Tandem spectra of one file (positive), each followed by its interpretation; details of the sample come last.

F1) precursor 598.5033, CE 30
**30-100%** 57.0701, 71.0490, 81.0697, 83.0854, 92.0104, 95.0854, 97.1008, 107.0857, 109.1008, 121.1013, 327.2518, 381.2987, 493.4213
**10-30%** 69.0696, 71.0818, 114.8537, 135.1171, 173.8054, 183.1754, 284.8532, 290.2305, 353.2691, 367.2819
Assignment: Ion C35H68NO6+, likely [M+NH4]+ of C35H64O6; structure open. Likely class: Glycerolipids. tR 1223 s.
Annotated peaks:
- 57.0701 = C4H9+
- 69.0696 = C5H9+
- 71.0490 = C4H7O+
- 81.0697 = C6H9+
- 83.0854 = C6H11+
- 95.0854 = C7H11+
- 97.1008 = C7H13+
- 107.0857 = C8H11+
- 109.1008 = C8H13+
- 121.1013 = C9H13+
- 135.1171 = C10H15+
- 327.2518 = C19H35O4+
- 381.2987 = C23H41O4+

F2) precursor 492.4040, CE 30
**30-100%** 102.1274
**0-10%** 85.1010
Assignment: Ion formula probably C30H54NO4+. tR 1223 s.
Annotated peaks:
- 85.1010 = C6H13+

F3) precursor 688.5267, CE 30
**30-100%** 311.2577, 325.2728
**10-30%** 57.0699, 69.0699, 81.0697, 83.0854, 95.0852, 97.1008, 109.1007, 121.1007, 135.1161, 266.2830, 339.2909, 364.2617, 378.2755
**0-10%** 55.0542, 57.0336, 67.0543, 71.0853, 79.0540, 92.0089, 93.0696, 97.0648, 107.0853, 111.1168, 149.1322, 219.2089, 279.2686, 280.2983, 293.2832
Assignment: Ion formula C38H75NO7P+; adduct and structure open. Likely class: Glycerophospholipids. tR 1223 s.
Annotated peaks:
- 55.0542 = C4H7+
- 57.0336 = C3H5O+
- 57.0699 = C4H9+
- 67.0543 = C5H7+
- 69.0699 = C5H9+
- 71.0853 = C5H11+
- 79.0540 = C6H7+
- 81.0697 = C6H9+
- 83.0854 = C6H11+
- 93.0696 = C7H9+
- 95.0852 = C7H11+
- 97.0648 = C6H9O+
- 97.1008 = C7H13+
- 107.0853 = C8H11+
- 109.1007 = C8H13+
- 111.1168 = C8H15+
- 121.1007 = C9H13+
- 135.1161 = C10H15+
- 149.1322 = C11H17+
- 266.2830 = C18H36N+
- 280.2983 = C19H38N+
- 293.2832 = C20H37O+
- 311.2577 = C19H35O3+
- 325.2728 = C20H37O3+
- 339.2909 = C24H37N+•
- 364.2617 = C25H34NO+
- 378.2755 = C19H41NO4P+

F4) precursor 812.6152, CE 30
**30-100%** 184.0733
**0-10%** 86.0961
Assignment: Lipid PC 38:3 (C46H86NO8P, [M+H]+); chains and positions are not fixed. tR 1223 s.
Annotated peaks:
- 86.0961 = C5H12N+
- 184.0733 = C5H15NO4P+

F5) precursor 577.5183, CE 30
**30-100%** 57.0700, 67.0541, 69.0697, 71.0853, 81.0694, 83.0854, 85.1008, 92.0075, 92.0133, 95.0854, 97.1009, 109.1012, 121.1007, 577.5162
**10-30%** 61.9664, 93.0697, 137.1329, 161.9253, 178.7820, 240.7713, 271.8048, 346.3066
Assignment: Ion formula C37H69O4+; adduct and structure open. Likely class: Glycerolipids. tR 1223 s.
Annotated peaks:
- 57.0700 = C4H9+
- 67.0541 = C5H7+
- 69.0697 = C5H9+
- 71.0853 = C5H11+
- 81.0694 = C6H9+
- 83.0854 = C6H11+
- 85.1008 = C6H13+
- 93.0697 = C7H9+
- 95.0854 = C7H11+
- 97.1009 = C7H13+
- 109.1012 = C8H13+
- 121.1007 = C9H13+
- 137.1329 = C10H17+
- 577.5162 = precursor

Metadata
Species: Mus musculus
Mass spectrometer: Thermo Q Exactive Orbitrap
Dose: 100 uM
Strain: 3T3-L1
Treatment: branched-chain fatty acid mix (iso-FA 16:0, iso-FA 17:0, anteiso-FA 17:0)
Genotype: wild type
Material: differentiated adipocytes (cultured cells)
Time: 96 h
Dataset: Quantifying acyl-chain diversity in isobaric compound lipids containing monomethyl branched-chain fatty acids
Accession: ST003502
